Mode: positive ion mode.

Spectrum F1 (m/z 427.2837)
81.0701 <11> (C6H9+)
95.0856 <16> (C7H11+)
107.0857 <15> (C8H11+)
109.1011 <11> (C8H13+)
145.1011 <10> (C11H13+)
173.0963 <100> (C12H13O+)
187.1121 <18> (C13H15O+)
191.1067 <58> (C12H15O2+)
409.2706 <14>
427.2823 <18> (C27H39O4+ (precursor))
-> Composition C27H39O4+; not identified further. Likely class: Steroids and steroid derivatives. (p = 0.99). RT 5.1 min.

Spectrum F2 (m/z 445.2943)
95.0855 <25> (C7H11+)
107.0855 <21> (C8H11+)
109.1012 <27> (C8H13+)
173.0963 <80> (C12H13O+)
187.1121 <21> (C13H15O+)
191.1067 <33> (C12H15O2+)
275.1649 <21> (C17H23O3+)
409.2698 <20>
427.2818 <56>
445.2954 <100> (C27H41O5+ (precursor))
-> Composition C27H41O5+; not identified further. (p = 0.99). RT 5.1 min.

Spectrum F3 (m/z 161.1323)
67.0546 <9> (C5H7+)
79.0544 <6> (C6H7+)
81.0701 <19> (C6H9+)
91.0543 <21> (C7H7+)
93.0700 <15> (C7H9+)
95.0855 <9> (C7H11+)
105.0699 <54> (C8H9+)
119.0856 <54> (C9H11+)
133.1012 <33> (C10H13+)
161.1326 <100> (C12H17+ (precursor))
-> Composition C12H17+; not identified further. (p = 0.99). RT 5.1 min.

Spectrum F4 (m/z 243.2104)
81.0701 <14> (C6H9+)
95.0856 <17> (C7H11+)
107.0855 <9> (C8H11+)
133.1012 <10> (C10H13+)
135.1168 <14> (C10H15+)
147.1168 <18> (C11H15+)
149.1326 <12> (C11H17+)
161.1325 <10> (C12H17+)
187.1483 <14> (C14H19+)
243.2108 <100> (C18H27+ (precursor))
-> Composition C18H27+; not identified further. (p = 1.00). RT 5.1 min.

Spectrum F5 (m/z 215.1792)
95.0855 <7> (C7H11+)
105.0699 <11> (C8H9+)
107.0855 <10> (C8H11+)
119.0856 <11> (C9H11+)
121.1012 <9> (C9H13+)
133.1012 <16> (C10H13+)
145.1012 <11> (C11H13+)
159.1170 <14> (C12H15+)
173.1327 <8> (C13H17+)
215.1796 <100> (C16H23+ (precursor))
-> Composition C16H23+; not identified further. Possibly formed in the source. (p = 1.00). RT 5.1 min.

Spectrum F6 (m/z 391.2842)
95.0856 <22> (C7H11+)
107.0856 <22> (C8H11+)
121.1011 <25> (C9H13+)
147.1167 <21> (C11H15+)
161.1325 <19> (C12H17+)
215.1797 <68> (C16H23+)
309.2576 <30> (C23H33+)
327.2682 <100> (C23H35O+)
355.2630 <49> (C24H35O2+)
373.2762 <36>
-> C24H38O4, seen as [M+H]+. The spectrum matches 12-Ketolithocholic acid, CC(CCC(=O)O)C1CCC2C3CCC4CC(O)CCC4(C)C3CC(=O)C12C (MSI level 2). Belongs to Steroids and steroid derivatives. RT 5.1 min.

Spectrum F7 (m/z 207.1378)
93.0699 <9> (C7H9+)
105.0700 <16> (C8H9+)
107.0855 <11> (C8H11+)
119.0856 <19> (C9H11+)
133.1012 <8> (C10H13+)
145.1013 <10> (C11H13+)
147.1169 <100> (C11H15+)
161.1326 <11> (C12H17+)
189.1273 <17> (C13H17O+)
207.1380 <18> (C13H19O2+ (precursor))
-> Composition C13H19O2+; not identified further. (p = 1.00). RT 5.1 min.

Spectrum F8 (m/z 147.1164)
64.9277 <7>
67.0546 <4> (C5H7+)
79.0545 <4> (C6H7+)
91.0543 <23> (C7H7+)
105.0699 <63> (C8H9+)
105.9538 <5>
119.0856 <48> (C9H11+)
123.9644 <38>
145.1011 <4>
147.1169 <100> (C11H15+ (precursor))
-> Composition C11H15+; not identified further. (p = 1.00). RT 5.1 min.

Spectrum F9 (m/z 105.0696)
53.0391 <3> (C4H5+)
58.0658 <1>
65.0391 <1>
78.0466 <1>
79.0544 <22> (C6H7+)
81.0337 <1>
95.0492 <3>
103.0543 <16>
105.0699 <100> (C8H9+ (precursor))
-> Composition C8H9+; not identified further. (p = 1.00). RT 5.1 min.

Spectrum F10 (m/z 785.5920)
81.0701 <24> (C6H9+)
135.1167 <12> (C10H15+)
147.1169 <7> (C11H15+)
161.1324 <18> (C12H17+)
175.1485 <6> (C13H19+)
215.1788 <7> (C16H23+)
221.1542 <10> (C14H21O2+)
275.2008 <7> (C18H27O2+)
357.2791 <100> (C24H37O2+)
358.2817 <11>
-> Composition C48H81O8+; not identified further. Likely class: Steroids and steroid derivatives. (p = 1.00). RT 5.1 min.
Chance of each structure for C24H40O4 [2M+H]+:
  0.30 Hyodeoxycholic acid, CC(CCC(=O)O)C1CCC2C3CC(O)C4CC(O)CCC4(C)C3CCC12C
  0.12 ChenoDeoxyCholic acid, CC(CCC(=O)O)C1CCC2C3C(O)CC4CC(O)CCC4(C)C3CCC12C
  0.04 CC(CCC(=O)O)C1CCC2C3CCC4CC(O)CCC4(C)C3C(O)CC12C
  0.54 not listed

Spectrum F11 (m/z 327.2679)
107.0855 <17> (C8H11+)
145.1011 <10> (C11H13+)
147.1169 <16> (C11H15+)
149.1326 <11> (C11H17+)
161.1325 <14> (C12H17+)
201.1637 <14> (C15H21+)
202.0839 <25>
215.1797 <100> (C16H23+)
309.2572 <36> (C23H33+)
327.2681 <90> (C23H35O+ (precursor))
-> Composition C23H35O+; not identified further. Likely class: Steroids and steroid derivatives. (p = 1.00). RT 5.1 min.

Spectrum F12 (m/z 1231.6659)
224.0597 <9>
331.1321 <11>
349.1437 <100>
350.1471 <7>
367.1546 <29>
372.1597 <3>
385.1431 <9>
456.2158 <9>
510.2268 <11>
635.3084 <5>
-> No annotation. RT 5.2 min.

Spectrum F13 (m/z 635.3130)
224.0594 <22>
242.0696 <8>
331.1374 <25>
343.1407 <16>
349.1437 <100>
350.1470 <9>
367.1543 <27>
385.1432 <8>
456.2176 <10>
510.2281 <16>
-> Not annotated. RT 5.2 min.

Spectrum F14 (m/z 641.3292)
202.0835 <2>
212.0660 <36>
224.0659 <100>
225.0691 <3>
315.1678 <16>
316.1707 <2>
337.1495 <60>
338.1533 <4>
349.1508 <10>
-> No confident match or formula. RT 5.2 min.

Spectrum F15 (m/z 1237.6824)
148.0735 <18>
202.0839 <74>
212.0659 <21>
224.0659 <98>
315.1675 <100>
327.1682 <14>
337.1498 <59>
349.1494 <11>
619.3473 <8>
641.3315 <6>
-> Unassigned. RT 5.2 min.

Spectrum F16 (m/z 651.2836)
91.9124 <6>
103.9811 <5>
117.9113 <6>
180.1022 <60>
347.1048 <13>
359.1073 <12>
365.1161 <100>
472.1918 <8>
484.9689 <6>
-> Not annotated. RT 5.2 min.

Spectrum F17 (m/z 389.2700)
105.0700 <16> (C8H9+)
121.1011 <22> (C9H13+)
147.1168 <26> (C11H15+)
163.1118 <19> (C11H15O+)
175.1118 <76> (C12H15O+)
177.1273 <21> (C12H17O+)
181.1224 <18> (C11H17O2+)
353.2478 <34> (C24H33O2+)
371.2585 <100> (C24H35O3+)
389.2703 <24> (C24H37O4+ (precursor))
-> Composition C24H37O4+; not identified further. Likely class: Steroids and steroid derivatives. (p = 1.00). RT 5.2 min.
Chance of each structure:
  0.30 CC(CCC(=O)O)C1CCC2C3C(=O)C(O)C4CC(O)CCC4(C)C3CCC12C as [M+H-H2O]+
  0.07 9(11),(5beta)-Cholenic acid-3alpha-ol-12-one, CC(CCC(=O)O)C1CCC2C3CCC4CC(O)CCC4(C)C3=CC(=O)C12C as [M+H]+
  0.05 3beta-Hydroxy-11-oxo-5beta-chol-8-en-24-oic Acid, CC(CCC(=O)O)C1CCC2C3=C(C(=O)CC21C)C1(C)CCC(O)CC1CC3 as [M+H]+
  0.04 3,6-Diketocholanic acid, CC(CCC(=O)O)C1CCC2C3CC(=O)C4CC(=O)CCC4(C)C3CCC12C as [M+H]+
  0.54 not listed

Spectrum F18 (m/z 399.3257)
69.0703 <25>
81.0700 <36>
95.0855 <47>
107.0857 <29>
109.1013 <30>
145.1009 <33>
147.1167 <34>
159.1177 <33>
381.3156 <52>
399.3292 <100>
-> No annotation. RT 5.2 min.

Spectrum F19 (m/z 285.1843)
95.0855 <17> (C7H11+)
109.1012 <58> (C8H13+)
131.0856 <100> (C10H11+)
133.1012 <62> (C10H13+)
143.0856 <19> (C11H11+)
157.1013 <26> (C12H13+)
163.0754 <26> (C10H11O2+)
203.1066 <17> (C13H15O2+)
239.1794 <31> (C18H23+)
285.1847 <76> (C19H25O2+ (precursor))
-> Composition C19H25O2+; not identified further. (p = 1.00). RT 5.2 min.

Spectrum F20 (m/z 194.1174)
58.0656 <16> (C3H8N+)
71.9522 <11>
111.9683 <7>
129.9788 <4>
130.9892 <6>
133.1011 <6> (C10H13+)
135.0441 <61> (C8H7O2+)
135.1166 <10> (C10H15+)
147.1170 <4>
194.1177 <100> (C11H16NO2+ (precursor))
-> Composition C11H16NO2+; not identified further. (p = 1.00). RT 5.2 min.
Chance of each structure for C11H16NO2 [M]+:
  0.30 (4-carboxyphenyl)methyl-trimethylazanium, C[N+](C)(C)Cc1ccc(C(=O)O)cc1
  0.70 not listed

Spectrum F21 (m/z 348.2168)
95.0856 <6> (C7H11+)
109.1013 <21> (C8H13+)
157.1014 <10> (C12H13+)
189.0911 <11> (C12H13O2+)
203.1067 <60> (C13H15O2+)
215.1073 <8> (C14H15O2+)
239.1797 <13> (C18H23+)
285.1848 <100> (C19H25O2+)
286.1880 <9>
348.2185 <13> (C20H30NO4+ (precursor))
-> Likely formula C20H26O4 ([M+NH4]+, ion C20H30NO4+). Likely class: Prenol lipids. (p = 0.99). RT 5.2 min.
Chance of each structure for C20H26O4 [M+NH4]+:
  0.36 CC(C(=O)O)c1ccc2c(c1)CCC1C(C)(C(=O)O)CCCC21C
  0.64 not listed

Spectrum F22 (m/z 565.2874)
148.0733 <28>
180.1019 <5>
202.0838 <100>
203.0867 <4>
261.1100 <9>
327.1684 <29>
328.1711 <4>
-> No confident match or formula. RT 5.2 min.

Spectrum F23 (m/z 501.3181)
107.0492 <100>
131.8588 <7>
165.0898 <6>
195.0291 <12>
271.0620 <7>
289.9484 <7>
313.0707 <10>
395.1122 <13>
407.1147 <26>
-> No confident match or formula. RT 5.2 min.

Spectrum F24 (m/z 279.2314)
57.0703 <21> (C4H9+)
67.0546 <72> (C5H7+)
81.0701 <91> (C6H9+)
93.0700 <11> (C7H9+)
95.0856 <100> (C7H11+)
109.1011 <47> (C8H13+)
121.1009 <11> (C9H13+)
123.1166 <21> (C9H15+)
135.1168 <21> (C10H15+)
279.2339 <37> (C18H31O2+ (precursor))
-> Composition C18H31O2+; not identified further. Likely class: Fatty Acyls. (p = 1.00). RT 5.2 min.

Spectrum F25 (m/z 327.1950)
98.9842 <7>
173.0961 <7> (C12H13O+)
187.1118 <64> (C13H15O+)
202.0839 <7>
207.1163 <7> (C16H15+)
224.1192 <6>
225.1276 <38> (C16H17O+)
267.1741 <100> (C19H23O+)
268.1775 <11>
327.1955 <27> (C21H27O3+ (precursor))
-> Composition C21H27O3+; not identified further. (p = 1.00). RT 5.3 min.
Chance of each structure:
  0.20 COC(=O)C1(C)CCCC2(C)C1=CC(=O)c1cc(C(C)C)ccc12 as [M+H]+
  0.13 COC(=O)C1(C)CCCC2(C)c3ccc(C(C)C)cc3C(=O)C(O)C12 as [M+H-H2O]+
  0.67 not listed

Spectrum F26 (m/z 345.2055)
173.0964 <5> (C12H13O+)
183.0809 <5> (C13H11O+)
187.1118 <39> (C13H15O+)
207.1169 <3>
224.1194 <5>
225.1278 <26> (C16H17O+)
267.1743 <100> (C19H23O+)
268.1774 <8>
327.1957 <22> (C21H27O3+)
345.2059 <8> (C21H29O4+ (precursor))
-> Composition C21H29O4+; not identified further. Likely class: Prenol lipids. (p = 1.00). RT 5.3 min.

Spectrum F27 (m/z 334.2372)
109.1015 <12> (C8H13+)
171.1167 <10> (C13H15+)
189.1275 <100> (C13H17O+)
238.1713 <10> (C18H22+•)
253.1951 <60> (C19H25+)
269.1888 <17>
271.2057 <99> (C19H27O+)
299.1995 <51>
316.2008 <11>
334.2412 <21> (C20H32NO3+ (precursor))
-> Likely formula C20H28O3 ([M+NH4]+, ion C20H32NO3+). (p = 0.96). RT 5.3 min.
Chance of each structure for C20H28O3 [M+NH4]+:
  0.18 CC(C)(O)c1ccc2c(c1)CCC1C(C)(C(=O)O)CCCC21C
  0.06 Majusanic acid E, CC(CO)c1ccc2c(c1)CCC1C(C)(C(=O)O)CCCC21C
  0.76 not listed

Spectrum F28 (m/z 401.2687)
81.0702 <30> (C6H9+)
85.0650 <44> (C5H9O+)
95.0857 <32> (C7H11+)
107.0855 <34> (C8H11+)
109.1012 <35> (C8H13+)
121.1012 <28> (C9H13+)
135.1169 <26> (C10H15+)
355.2643 <33> (C24H35O2+)
383.2577 <100> (C25H35O3+)
383.3317 <26>
-> Composition C25H37O4+; not identified further. (p = 0.99). RT 5.3 min.

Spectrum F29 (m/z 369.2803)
81.0701 <57> (C6H9+)
95.0857 <48> (C7H11+)
105.0699 <37> (C8H9+)
107.0858 <36> (C8H11+)
109.1011 <39> (C8H13+)
119.0854 <53> (C9H11+)
133.1012 <40> (C10H13+)
147.1168 <37> (C11H15+)
159.1171 <47> (C12H15+)
173.1327 <100> (C13H17+)
-> Composition C25H37O2+; not identified further. Likely class: Steroids and steroid derivatives. (p = 0.99). RT 5.3 min.

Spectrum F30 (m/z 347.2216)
95.0856 <11> (C7H11+)
121.1016 <11> (C9H13+)
149.0963 <12> (C10H13O+)
165.0911 <100> (C10H13O2+)
203.1060 <26> (C13H15O2+)
205.1220 <29> (C13H17O2+)
301.1785 <15>
329.1762 <11>
329.2113 <12> (C21H29O3+)
347.2225 <37> (C21H31O4+ (precursor))
-> Likely formula C21H30O4 ([M+H]+, ion C21H31O4+). Likely class: Benzopyrans. (p = 0.92). RT 5.3 min.
Chance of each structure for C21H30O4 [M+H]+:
  0.38 7'-carboxy-alpha-tocotrienol, CC(=CCCC1(C)CCc2c(C)c(O)c(C)c(C)c2O1)CCC(=O)O
  0.13 CCOC(=O)C(C)=CCCC1(C)CCc2c(C)c(O)c(C)c(C)c2O1
  0.49 not listed

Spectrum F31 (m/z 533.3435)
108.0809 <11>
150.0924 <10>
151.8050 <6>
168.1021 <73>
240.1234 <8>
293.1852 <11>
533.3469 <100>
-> Not annotated. RT 5.3 min.

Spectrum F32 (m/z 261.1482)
99.0442 <10> (C5H7O2+)
119.0856 <19> (C9H11+)
135.0808 <10> (C9H11O+)
147.0805 <15> (C10H11O+)
173.1332 <12> (C13H17+)
201.1276 <47> (C14H17O+)
215.1436 <14> (C15H19O+)
225.1285 <10> (C16H17O+)
243.1385 <25> (C16H19O2+)
261.1487 <100> (C16H21O3+ (precursor))
-> Composition C16H21O3+; not identified further. (p = 1.00). RT 5.4 min.

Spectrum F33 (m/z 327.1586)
159.0812 <6> (C11H11O+)
211.1121 <7> (C15H15O+)
238.0993 <8>
239.1068 <21> (C16H15O2+)
281.1537 <51> (C19H21O2+)
282.1582 <6>
283.1683 <14> (C19H23O2+)
299.1639 <100> (C19H23O3+)
300.1683 <9>
327.1604 <49> (C20H23O4+ (precursor))
-> Composition C20H23O4+; not identified further. (p = 1.00). RT 5.4 min.

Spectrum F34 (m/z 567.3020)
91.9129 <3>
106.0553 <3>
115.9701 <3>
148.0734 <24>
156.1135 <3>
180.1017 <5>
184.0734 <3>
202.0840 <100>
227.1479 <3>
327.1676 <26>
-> Unknown. RT 5.4 min.

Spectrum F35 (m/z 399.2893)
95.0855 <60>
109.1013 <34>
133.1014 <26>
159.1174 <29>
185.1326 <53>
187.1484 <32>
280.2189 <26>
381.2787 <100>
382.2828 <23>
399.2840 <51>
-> Not annotated. RT 5.4 min.

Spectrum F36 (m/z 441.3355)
81.0701 <48> (C6H9+)
95.0857 <57> (C7H11+)
107.0858 <41> (C8H11+)
109.1012 <43> (C8H13+)
121.1013 <39> (C9H13+)
145.1012 <27> (C11H13+)
149.0963 <100> (C10H13O+)
159.1170 <36> (C12H15+)
165.0912 <52> (C10H13O2+)
441.3355 <32> (C29H45O3+ (precursor))
-> Composition C29H45O3+; not identified further. (p = 1.00). RT 5.4 min.
Chance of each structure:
  0.10 13'-hydroxy-alpha-tocotrienol, CC(=CCCC(C)=CCCC(C)=CCCC1(C)CCc2c(C)c(O)c(C)c(C)c2O1)CO as [M+H]+
  0.06 CC(C)C1=C2C3CCC4C(C)(CCC5C(C)(C)C(O)CCC54C)C3CCC2(C=O)CC1=O as [M+H]+
  0.04 CC(=CCCC(C)=CCCC(C)=CCCC(C)(O)CCc1c(C)c(O)c(C)c(C)c1O)CO as [M+H-H2O]+
  0.03 CC1C(=O)CCC2C3(C)CCC4CC5CC(C)(C)CCC5(C)CC4(C)C3C(=O)CC12C=O as [M+H]+
  0.77 not listed

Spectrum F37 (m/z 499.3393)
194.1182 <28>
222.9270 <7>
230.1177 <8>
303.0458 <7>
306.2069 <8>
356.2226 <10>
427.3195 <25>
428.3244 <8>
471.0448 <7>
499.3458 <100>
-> No confident match or formula. RT 5.4 min.

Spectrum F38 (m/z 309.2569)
107.0856 <10> (C8H11+)
145.1012 <50> (C11H13+)
147.1169 <9> (C11H15+)
149.1327 <19> (C11H17+)
161.1326 <8> (C12H17+)
199.1481 <9> (C15H19+)
201.1640 <12> (C15H21+)
213.1640 <8> (C16H21+)
215.1797 <14> (C16H23+)
309.2573 <100> (C23H33+ (precursor))
-> Composition C23H33+; not identified further. Possibly formed in the source. (p = 0.96). RT 5.4 min.

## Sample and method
Species: Rattus norvegicus
Acquired on: Q Exactive
Preparation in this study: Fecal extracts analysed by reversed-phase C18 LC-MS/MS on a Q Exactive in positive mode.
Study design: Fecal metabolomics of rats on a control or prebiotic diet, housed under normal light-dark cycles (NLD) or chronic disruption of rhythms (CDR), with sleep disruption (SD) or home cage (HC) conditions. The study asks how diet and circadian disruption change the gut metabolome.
Setting: chronic disruption of rhythms
Material: feces
Treatment: control diet
Dataset: ONR Primary - Rat - fecal
